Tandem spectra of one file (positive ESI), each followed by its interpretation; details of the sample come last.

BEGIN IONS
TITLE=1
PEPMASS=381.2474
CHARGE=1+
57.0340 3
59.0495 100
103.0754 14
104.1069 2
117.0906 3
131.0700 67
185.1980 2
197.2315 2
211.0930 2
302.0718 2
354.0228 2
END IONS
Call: C18H37O8+; most likely C18H36O8 as [M+H]+. No structure assigned. (p = 0.96). It comes off at 3.9 min.
Fragment ions: m/z 59.0495 C3H7O+; m/z 103.0754 C5H11O2+; m/z 131.0700 C6H11O3+
Possible structures for C18H36O8 [M+H]+ (probability): CC(O)COC(C)COC(C)COC(C)COC(C)COC(C)C(=O)O (in silico), p=18%; CC(O)COC(C)COC(C)COC(C)C(=O)OC(C)COC(C)CO, p=5%; CC(O)COC(C)COC(C)COC(C)COC(C)COCCC(=O)O, p=3%; none of these, p=74%

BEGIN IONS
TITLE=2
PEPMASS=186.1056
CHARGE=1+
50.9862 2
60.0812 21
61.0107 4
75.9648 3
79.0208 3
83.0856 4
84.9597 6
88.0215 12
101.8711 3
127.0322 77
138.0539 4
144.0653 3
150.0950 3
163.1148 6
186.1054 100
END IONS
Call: Composition C8H16N3S+; not identified further. Possibly formed in the source. (p = 1.00). It comes off at 4.0 min.
Fragment ions: m/z 60.0812 C3H10N+; m/z 61.0107 C2H5S+; m/z 83.0856 C6H11+; m/z 88.0215 C3H6NS+ loss of C5H10N2; m/z 127.0322 C5H7N2S+ loss of C3H9N; m/z 186.1054 precursor

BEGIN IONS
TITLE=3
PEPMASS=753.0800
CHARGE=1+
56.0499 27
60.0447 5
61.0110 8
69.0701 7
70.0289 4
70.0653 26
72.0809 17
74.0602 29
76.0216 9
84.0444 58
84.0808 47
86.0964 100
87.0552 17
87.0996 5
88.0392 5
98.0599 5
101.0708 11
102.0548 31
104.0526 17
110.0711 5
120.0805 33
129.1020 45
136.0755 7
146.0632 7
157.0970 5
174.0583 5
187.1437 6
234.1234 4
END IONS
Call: Formula only (level 4): C19H32N2O25S2, [M+H]+. It comes off at 4.2 min.
Fragment ions: m/z 56.0499 C3H6N+; m/z 60.0447 C2H6NO+; m/z 61.0110 C2H5S+; m/z 69.0701 C5H9+; m/z 70.0653 C4H8N+; m/z 72.0809 C4H10N+; m/z 74.0602 C3H8NO+; m/z 76.0216 C2H6NS+; m/z 84.0444 C4H6NO+; m/z 84.0808 C5H10N+; m/z 86.0964 C5H12N+; m/z 87.0552 C3H7N2O+; m/z 88.0392 C3H6NO2+; m/z 98.0599 C5H8NO+; m/z 101.0708 C4H9N2O+; m/z 102.0548 C4H8NO2+; m/z 104.0526 C4H10NS+; m/z 120.0805 C8H10N+; m/z 129.1020 C6H13N2O+; m/z 136.0755 C8H10NO+; m/z 146.0632 C6H12NOS+; m/z 157.0970 C7H13N2O2+; m/z 174.0583 C7H12NO2S+; m/z 187.1437 C9H19N2O2+

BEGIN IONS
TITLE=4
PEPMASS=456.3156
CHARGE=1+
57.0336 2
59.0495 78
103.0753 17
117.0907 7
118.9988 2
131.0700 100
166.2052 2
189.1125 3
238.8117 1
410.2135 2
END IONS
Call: C21H46NO9+; most likely C21H42O9 as [M+NH4]+. No structure assigned. (p = 0.99). It comes off at 4.3 min.
Fragment ions: m/z 59.0495 C3H7O+; m/z 103.0753 C5H11O2+; m/z 117.0907 C6H13O2+; m/z 131.0700 C6H11O3+
Possible structures for C21H42O9 [M+NH4]+ (probability): CC(O)COC(C)COC(C)COC(C)COC(C)COC(C)COC(C)C(=O)O (in silico), p=15%; CC(O)COC(C)COC(C)COC(C)COC(C)COC(C)COCCC(=O)O, p=5%; none of these, p=80%

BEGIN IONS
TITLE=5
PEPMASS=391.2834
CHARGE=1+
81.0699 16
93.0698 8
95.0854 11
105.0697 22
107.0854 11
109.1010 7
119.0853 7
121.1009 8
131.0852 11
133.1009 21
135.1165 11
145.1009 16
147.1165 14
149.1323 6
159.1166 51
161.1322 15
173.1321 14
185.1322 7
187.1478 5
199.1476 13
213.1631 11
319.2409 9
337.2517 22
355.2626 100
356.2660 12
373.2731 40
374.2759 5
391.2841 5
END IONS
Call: C24H39O4+; most likely C24H38O4 as [M+H]+. No structure assigned. (p = 0.81). It comes off at 4.7 min.
Fragment ions: m/z 81.0699 C6H9+; m/z 93.0698 C7H9+; m/z 95.0854 C7H11+; m/z 105.0697 C8H9+; m/z 107.0854 C8H11+; m/z 109.1010 C8H13+; m/z 119.0853 C9H11+; m/z 121.1009 C9H13+; m/z 131.0852 C10H11+; m/z 133.1009 C10H13+; m/z 135.1165 C10H15+; m/z 145.1009 C11H13+; m/z 147.1165 C11H15+; m/z 149.1323 C11H17+; m/z 159.1166 C12H15+; m/z 161.1322 C12H17+; m/z 173.1321 C13H17+; m/z 185.1322 C14H17+; m/z 187.1478 C14H19+; m/z 199.1476 C15H19+; m/z 213.1631 C16H21+; m/z 319.2409 C24H31+ loss of H8O4; m/z 337.2517 C24H33O+ loss of 3 H2O; m/z 355.2626 C24H35O2+ loss of 2 H2O; m/z 373.2731 C24H37O3+ loss of H2O; m/z 391.2841 precursor
Possible structures for C24H38O4 [M+H]+ (probability): CC(CCC(=O)O)C1CCC2C3CC(=O)C4CC(O)CCC4(C)C3CCC12C, p=9%; 3beta,7beta-Dihydroxychol-5-en-24-oic Acid, CC(CCC(=O)O)C1CCC2C3C(O)C=C4CC(O)CCC4(C)C3CCC12C, p=5%; none of these, p=86%

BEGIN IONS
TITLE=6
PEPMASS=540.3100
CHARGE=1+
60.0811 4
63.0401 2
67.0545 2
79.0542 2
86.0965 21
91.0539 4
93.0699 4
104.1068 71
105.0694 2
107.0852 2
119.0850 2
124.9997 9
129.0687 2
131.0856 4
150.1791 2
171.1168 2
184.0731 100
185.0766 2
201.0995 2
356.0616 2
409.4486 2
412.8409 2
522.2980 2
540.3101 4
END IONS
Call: Composition C28H47NO7P+; not identified further. (p = 1.00). It comes off at 4.8 min.
Fragment ions: m/z 60.0811 C3H10N+; m/z 86.0965 C5H12N+; m/z 104.1068 C5H14NO+; m/z 124.9997 C2H6O4P+; m/z 184.0731 C5H15NO4P+; m/z 540.3101 precursor

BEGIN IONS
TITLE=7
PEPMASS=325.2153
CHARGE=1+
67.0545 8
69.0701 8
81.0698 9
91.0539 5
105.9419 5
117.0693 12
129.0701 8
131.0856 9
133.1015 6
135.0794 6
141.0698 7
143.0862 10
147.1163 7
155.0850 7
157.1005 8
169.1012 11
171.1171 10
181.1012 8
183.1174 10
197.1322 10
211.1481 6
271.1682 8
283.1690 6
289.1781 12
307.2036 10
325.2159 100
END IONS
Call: Composition C22H29O2+; not identified further. (p = 1.00). It comes off at 4.8 min.
Fragment ions: m/z 67.0545 C5H7+; m/z 69.0701 C5H9+; m/z 81.0698 C6H9+; m/z 91.0539 C7H7+; m/z 117.0693 C9H9+; m/z 129.0701 C10H9+; m/z 131.0856 C10H11+; m/z 133.1015 C10H13+; m/z 135.0794 C9H11O+; m/z 141.0698 C11H9+; m/z 143.0862 C11H11+; m/z 147.1163 C11H15+; m/z 155.0850 C12H11+; m/z 157.1005 C12H13+; m/z 169.1012 C13H13+; m/z 171.1171 C13H15+; m/z 181.1012 C14H13+; m/z 183.1174 C14H15+; m/z 197.1322 C15H17+; m/z 211.1481 C16H19+; m/z 271.1682 C18H23O2+ loss of C4H6; m/z 283.1690 C19H23O2+ loss of C3H6; m/z 325.2159 precursor

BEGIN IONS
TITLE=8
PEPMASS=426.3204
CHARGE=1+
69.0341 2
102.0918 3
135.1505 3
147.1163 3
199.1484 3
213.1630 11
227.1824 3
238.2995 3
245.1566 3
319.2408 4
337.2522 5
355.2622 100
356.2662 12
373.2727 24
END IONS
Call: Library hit: cholic acid; C24H40O5; [M+NH4]+; C1(C(C)CCC(=O)O)CCC2C3C(O)CC4CC(O)CCC4(C)C3CC(O)C12C. It comes off at 5.0 min.
Fragment ions: m/z 213.1630 C16H21+; m/z 337.2522 C24H33O+ loss of H11NO4; m/z 355.2622 C24H35O2+ loss of H9NO3

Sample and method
Organism or sample type: Mus musculus
MS platform: Q Exactive
Preparation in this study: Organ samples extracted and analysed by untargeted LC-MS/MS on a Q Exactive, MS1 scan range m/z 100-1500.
Run details: sex: female
Project: ABX 3D Mouse Plates 22-28
